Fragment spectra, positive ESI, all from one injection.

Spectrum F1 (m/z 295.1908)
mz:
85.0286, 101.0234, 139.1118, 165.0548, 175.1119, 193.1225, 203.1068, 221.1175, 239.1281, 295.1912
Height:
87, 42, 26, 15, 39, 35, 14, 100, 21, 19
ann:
C4H5O2+, C4H5O3+ (loss of C13H22O), C9H15O+ (loss of C8H12O3), C9H9O3+ (loss of C8H18O), C12H15O+ (loss of C5H12O3), C12H17O2+ (loss of C5H10O2), -, C13H17O3+ (loss of C4H10O), C13H19O4+ (loss of C4H8), precursor
Likely formula C17H26O4 ([M+H]+, ion C17H27O4+). Confidence 0.87. Elutes at 9.6 min.

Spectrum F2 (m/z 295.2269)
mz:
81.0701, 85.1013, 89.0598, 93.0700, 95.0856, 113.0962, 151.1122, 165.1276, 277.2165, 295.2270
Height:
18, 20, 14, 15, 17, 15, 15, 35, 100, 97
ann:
C6H9+, C6H13+, -, C7H9+, C7H11+, C7H13O+ (loss of C11H18O2), C10H15O+ (loss of C8H16O2), C11H17O+ (loss of C7H14O2), C18H29O2+ (loss of H2O), precursor
Ion formula C18H31O3+; adduct and structure open. Confidence 1.00. Elutes at 10.1 min.

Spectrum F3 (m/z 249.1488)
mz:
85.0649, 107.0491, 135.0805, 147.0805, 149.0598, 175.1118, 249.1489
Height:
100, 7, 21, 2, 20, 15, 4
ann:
C5H9O+ (loss of C10H12O2), C7H7O+ (loss of C8H14O2), C9H11O+ (loss of C6H10O2), -, C9H9O2+ (loss of C6H12O), C12H15O+ (loss of C3H6O2), precursor
Ion formula C15H21O3+; adduct and structure open. Confidence 1.00. Elutes at 9.8 min.

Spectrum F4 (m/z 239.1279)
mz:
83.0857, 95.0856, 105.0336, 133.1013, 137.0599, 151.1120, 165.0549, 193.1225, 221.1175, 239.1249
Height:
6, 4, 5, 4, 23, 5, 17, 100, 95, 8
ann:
C6H11+ (loss of C7H8O4), C7H11+ (loss of C6H8O4), -, C10H13+ (loss of C3H6O4), -, -, -, C12H17O2+ (loss of CH2O2), C13H17O3+ (loss of H2O), -
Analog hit: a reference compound | CC(C(=O)O)=C1CCC2(C)CCC(O)C(C)C2C1=O | [M+H]+ | delta -28.0313 | -C2H4. Likely C13H18O4, observed as [M+H]+. The scaffold is a hypothesis. Elutes at 9.9 min.

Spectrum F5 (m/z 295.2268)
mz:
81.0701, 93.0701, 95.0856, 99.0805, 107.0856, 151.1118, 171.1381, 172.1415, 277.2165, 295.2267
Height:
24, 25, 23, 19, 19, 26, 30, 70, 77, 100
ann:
C6H9+, C7H9+, C7H11+, C6H11O+ (loss of C12H20O2), C8H11+ (loss of C10H20O3), C10H15O+ (loss of C8H16O2), C10H19O2+ (loss of C8H12O), -, C18H29O2+ (loss of H2O), precursor
Ion formula C18H31O3+; adduct and structure open. Confidence 1.00. Elutes at 8.7 min.

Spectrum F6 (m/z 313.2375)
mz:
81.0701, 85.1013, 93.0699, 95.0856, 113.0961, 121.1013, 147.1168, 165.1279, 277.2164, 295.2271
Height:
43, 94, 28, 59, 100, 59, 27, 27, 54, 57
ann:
C6H9+, C6H13+, C7H9+, C7H11+, C7H13O+, C9H13+ (loss of C9H20O4), C11H15+ (loss of C7H18O4), C11H17O+ (loss of C7H16O3), C18H29O2+ (loss of 2 H2O), C18H31O3+ (loss of H2O)
Ion formula C18H33O4+; adduct and structure open. Confidence 0.99. Elutes at 8.7 min.

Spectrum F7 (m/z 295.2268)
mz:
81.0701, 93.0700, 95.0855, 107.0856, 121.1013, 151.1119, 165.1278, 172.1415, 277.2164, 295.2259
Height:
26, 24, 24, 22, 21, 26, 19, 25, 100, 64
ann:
C6H9+, C7H9+, C7H11+, C8H11+ (loss of C10H20O3), C9H13+ (loss of C9H18O3), C10H15O+ (loss of C8H16O2), C11H17O+ (loss of C7H14O2), -, C18H29O2+ (loss of H2O), precursor
Ion formula C18H31O3+; adduct and structure open. Confidence 1.00. Elutes at 9.1 min.

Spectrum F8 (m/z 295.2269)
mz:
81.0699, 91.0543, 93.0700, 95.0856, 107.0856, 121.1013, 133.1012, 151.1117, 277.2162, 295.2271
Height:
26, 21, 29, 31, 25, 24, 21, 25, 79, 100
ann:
C6H9+, C7H7+, C7H9+, C7H11+, C8H11+ (loss of C10H20O3), C9H13+ (loss of C9H18O3), C10H13+ (loss of C8H18O3), C10H15O+ (loss of C8H16O2), C18H29O2+ (loss of H2O), precursor
Ion formula C18H31O3+; adduct and structure open. Confidence 1.00. Elutes at 8.8 min.

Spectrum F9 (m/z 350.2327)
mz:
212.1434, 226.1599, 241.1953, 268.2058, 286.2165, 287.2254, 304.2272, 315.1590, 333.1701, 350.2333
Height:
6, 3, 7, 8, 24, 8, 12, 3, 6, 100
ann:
-, -, C18H25+ (loss of C2H7NO4), C19H26N+ (loss of CH6O4), C19H28NO+ (loss of CH2O2 + H2O), C19H29NO+•, C19H30NO2+ (loss of CH2O2), -, -, precursor
Ion formula C20H32NO4+; adduct and structure open. Confidence 1.00. Elutes at 8.7 min.

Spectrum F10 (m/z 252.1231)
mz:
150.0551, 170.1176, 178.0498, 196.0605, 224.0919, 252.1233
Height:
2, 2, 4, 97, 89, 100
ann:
-, -, C9H8NO3+ (loss of C4H10O), C9H10NO4+ (loss of C4H8), C11H14NO4+ (loss of C2H4), precursor
Ion formula C13H18NO4+; adduct and structure open. Likely class: Pyridines and derivatives. Confidence 1.00. Elutes at 9.1 min.

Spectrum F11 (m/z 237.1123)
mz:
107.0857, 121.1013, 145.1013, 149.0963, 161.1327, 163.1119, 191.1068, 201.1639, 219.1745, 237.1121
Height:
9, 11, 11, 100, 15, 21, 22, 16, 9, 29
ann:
C8H11+ (loss of C5H6O4), C9H13+ (loss of C4H4O4), C11H13+ (loss of C2H4O4), C10H13O+ (loss of C3H4O3), -, C11H15O+ (loss of C2H2O3), C12H15O2+ (loss of CH2O2), -, -, precursor
Likely formula C13H16O4 ([M+H]+, ion C13H17O4+). Confidence 0.85. Elutes at 9.9 min.

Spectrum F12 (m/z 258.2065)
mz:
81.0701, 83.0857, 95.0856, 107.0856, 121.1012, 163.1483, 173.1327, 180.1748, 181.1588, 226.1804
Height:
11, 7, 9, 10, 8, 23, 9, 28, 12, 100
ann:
C6H9+ (loss of C8H19NO3), C6H11+ (loss of C8H17NO3), C7H11+ (loss of C7H17NO3), C8H11+ (loss of C6H17NO3), C9H13+ (loss of C5H15NO3), C12H19+ (loss of C2H9NO3), C13H17+ (loss of CH11NO3), C12H22N+ (loss of C2H6O3), C12H21O+ (loss of C2H7NO2), C13H24NO2+ (loss of CH4O)
Ion formula C14H28NO3+; adduct and structure open. Likely class: Fatty Acyls. Confidence 1.00. Elutes at 9.2 min.

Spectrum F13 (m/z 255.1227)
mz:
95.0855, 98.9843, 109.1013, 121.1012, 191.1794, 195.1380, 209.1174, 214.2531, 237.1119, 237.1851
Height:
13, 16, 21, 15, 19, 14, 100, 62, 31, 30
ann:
C7H11+ (loss of C6H8O5), -, C8H13+ (loss of C5H6O5), C9H13+ (loss of C4H6O5), -, -, C12H17O3+ (loss of CH2O2), -, C13H17O4+ (loss of H2O), -
Likely formula C13H18O5 ([M+H]+, ion C13H19O5+). Confidence 0.96. Elutes at 9.3 min.

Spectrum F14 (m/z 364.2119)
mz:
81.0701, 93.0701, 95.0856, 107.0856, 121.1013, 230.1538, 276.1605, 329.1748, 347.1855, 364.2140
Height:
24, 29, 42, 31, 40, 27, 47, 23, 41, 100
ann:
C6H9+, C7H9+, C7H11+, C8H11+, C9H13+, C15H20NO+ (loss of C5H10O4), C16H22NO3+ (loss of C4H8O2), C20H25O4+ (loss of H2O + NH3), C20H27O5+ (loss of NH3), precursor
Ion formula C20H30NO5+; adduct and structure open. Confidence 0.99. Elutes at 8.8 min.

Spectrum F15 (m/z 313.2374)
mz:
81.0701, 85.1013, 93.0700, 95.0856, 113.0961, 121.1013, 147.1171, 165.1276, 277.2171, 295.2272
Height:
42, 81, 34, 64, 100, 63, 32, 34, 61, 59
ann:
C6H9+, C6H13+, C7H9+, C7H11+, C7H13O+, C9H13+ (loss of C9H20O4), C11H15+ (loss of C7H18O4), C11H17O+ (loss of C7H16O3), C18H29O2+ (loss of 2 H2O), C18H31O3+ (loss of H2O)
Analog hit: FA 18:2;O3 | [M+H-H2O]+ | delta +2.0157 | +H2. Ion formula C18H33O4+. The formula is firmer than the structure. Elutes at 8.8 min.

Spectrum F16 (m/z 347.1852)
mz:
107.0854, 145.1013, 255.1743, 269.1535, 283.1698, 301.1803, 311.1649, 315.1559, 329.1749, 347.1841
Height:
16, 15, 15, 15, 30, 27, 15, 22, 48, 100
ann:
C8H11+, C11H13+, C18H23O+ (loss of C2H4O4), C18H21O2+ (loss of C2H6O3), C19H23O2+ (loss of CH2O2 + H2O), C19H25O3+ (loss of CH2O2), C20H23O3+ (loss of 2 H2O), -, C20H25O4+ (loss of H2O), precursor
Ion formula C20H27O5+; adduct and structure open. Confidence 0.99. Elutes at 8.8 min.

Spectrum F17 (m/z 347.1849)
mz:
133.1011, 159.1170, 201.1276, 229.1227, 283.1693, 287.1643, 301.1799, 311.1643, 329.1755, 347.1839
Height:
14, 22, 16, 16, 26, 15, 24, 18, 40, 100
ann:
C10H13+, C12H15+ (loss of C8H12O5), C14H17O+ (loss of C6H10O4), C15H17O2+ (loss of C5H10O3), C19H23O2+ (loss of CH2O2 + H2O), C18H23O3+ (loss of C2H4O2), C19H25O3+ (loss of CH2O2), C20H23O3+ (loss of 2 H2O), C20H25O4+ (loss of H2O), precursor
Ion formula C20H27O5+; adduct and structure open. Confidence 0.97. Elutes at 8.6 min.

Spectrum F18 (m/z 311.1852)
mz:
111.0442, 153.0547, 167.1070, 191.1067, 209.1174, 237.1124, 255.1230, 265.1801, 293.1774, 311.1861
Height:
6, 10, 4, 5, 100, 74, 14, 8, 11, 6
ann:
C6H7O2+, C8H9O3+ (loss of C9H18O2), C10H15O2+ (loss of C7H12O3), C12H15O2+ (loss of C5H12O3), C12H17O3+ (loss of C5H10O2), C13H17O4+ (loss of C4H10O), C13H19O5+ (loss of C4H8), C16H25O3+ (loss of CH2O2), -, precursor
Best ion formula, uncertain: C17H27O5+. Confidence 0.83. Elutes at 9.4 min.

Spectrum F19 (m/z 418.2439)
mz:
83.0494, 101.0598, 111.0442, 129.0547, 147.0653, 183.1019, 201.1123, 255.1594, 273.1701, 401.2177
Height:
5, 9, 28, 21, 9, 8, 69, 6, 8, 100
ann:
C5H7O+, C5H9O2+, C6H7O2+, C6H9O3+, C6H11O4+, C10H15O3+, C10H17O4+, C14H23O4+ (loss of C6H13NO4), C14H25O5+ (loss of C6H11NO3), C20H33O8+ (loss of NH3)
Ion formula C20H36NO8+; adduct and structure open. Likely class: Carboxylic acids and derivatives. Confidence 1.00. Elutes at 9.8 min.

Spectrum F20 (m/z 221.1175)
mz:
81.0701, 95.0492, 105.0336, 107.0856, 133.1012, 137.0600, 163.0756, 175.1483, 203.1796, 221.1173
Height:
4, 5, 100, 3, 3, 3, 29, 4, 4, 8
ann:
-, C6H7O+ (loss of C7H10O2), C7H5O+ (loss of C6H12O2), -, -, -, C10H11O2+ (loss of C3H6O), -, -, precursor
Ion formula C13H17O3+; adduct and structure open. Possibly formed in the source. Confidence 1.00. Elutes at 9.9 min.

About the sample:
Source given for the study: environmental samples
Mass spectrometer: Q Exactive
Study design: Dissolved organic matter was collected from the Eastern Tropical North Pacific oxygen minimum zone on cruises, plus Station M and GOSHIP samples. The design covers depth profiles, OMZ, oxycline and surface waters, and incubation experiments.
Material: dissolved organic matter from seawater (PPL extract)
Extract: solid phase extraction (PPL), methanol
Method: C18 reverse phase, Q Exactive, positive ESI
Title: Lab ETNP 2017 and 2018
